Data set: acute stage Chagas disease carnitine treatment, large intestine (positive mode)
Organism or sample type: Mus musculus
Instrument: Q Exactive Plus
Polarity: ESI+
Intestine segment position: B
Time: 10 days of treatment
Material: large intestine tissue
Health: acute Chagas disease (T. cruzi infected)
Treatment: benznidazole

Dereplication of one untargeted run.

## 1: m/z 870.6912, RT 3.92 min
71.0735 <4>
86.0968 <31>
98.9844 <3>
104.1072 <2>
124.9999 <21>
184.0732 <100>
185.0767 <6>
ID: Fragments are those of a phosphatidylcholine. Mass fits PC 42:2, C50H96NO8P, as [M+H]+. Only the total of carbons and double bonds is known.
Peaks: 86.0968: C5H12N+; 124.9999: C2H6O4P+; 184.0732: C5H15NO4P+

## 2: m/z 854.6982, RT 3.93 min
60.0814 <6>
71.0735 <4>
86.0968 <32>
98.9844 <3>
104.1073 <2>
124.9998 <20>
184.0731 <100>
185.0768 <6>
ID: Lipid: PC O-42:3 (C50H96NO7P, [M+H]+). Sum composition; the individual chains are not resolved.
Peaks: 60.0814: C3H10N+; 86.0968: C5H12N+; 124.9998: C2H6O4P+; 184.0731: C5H15NO4P+

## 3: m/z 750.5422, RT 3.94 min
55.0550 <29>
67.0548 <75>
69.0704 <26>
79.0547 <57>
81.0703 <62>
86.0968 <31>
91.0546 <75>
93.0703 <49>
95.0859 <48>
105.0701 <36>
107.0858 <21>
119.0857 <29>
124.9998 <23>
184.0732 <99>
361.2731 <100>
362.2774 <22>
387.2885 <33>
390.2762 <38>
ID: Ion formula C43H77NO7P+; adduct and structure open.
Peaks: 55.0550: C4H7+; 67.0548: C5H7+; 69.0704: C5H9+; 79.0547: C6H7+; 81.0703: C6H9+; 86.0968: C5H12N+; 91.0546: C7H7+; 93.0703: C7H9+; 95.0859: C7H11+; 105.0701: C8H9+; 107.0858: C8H11+; 119.0857: C9H11+; 124.9998: C2H6O4P+; 184.0732: C5H15NO4P+; 361.2731: C23H37O3+; 387.2885: C25H39O3+; 390.2762: C20H41NO4P+

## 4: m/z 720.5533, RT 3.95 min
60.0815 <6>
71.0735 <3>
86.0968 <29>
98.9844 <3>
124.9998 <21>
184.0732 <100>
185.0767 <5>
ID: [M+H]+ of PC 31:0, C39H78NO8P (rule-based lipid annotation). Only the total of carbons and double bonds is known.
Peaks: 60.0815: C3H10N+; 86.0968: C5H12N+; 124.9998: C2H6O4P+; 184.0732: C5H15NO4P+

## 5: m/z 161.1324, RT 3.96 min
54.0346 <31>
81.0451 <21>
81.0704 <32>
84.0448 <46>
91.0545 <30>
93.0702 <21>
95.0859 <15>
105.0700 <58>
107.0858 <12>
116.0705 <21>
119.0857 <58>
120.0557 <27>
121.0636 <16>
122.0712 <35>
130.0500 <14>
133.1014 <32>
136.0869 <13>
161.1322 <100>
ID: Ion formula C12H17+; adduct and structure open.
Peaks: 81.0704: C6H9+ loss of C6H8; 91.0545: C7H7+ loss of C5H10; 93.0702: C7H9+ loss of C5H8; 95.0859: C7H11+ loss of C5H6; 105.0700: C8H9+ loss of C4H8; 107.0858: C8H11+ loss of C4H6; 119.0857: C9H11+ loss of C3H6; 133.1014: C10H13+ loss of C2H4; 161.1322: precursor
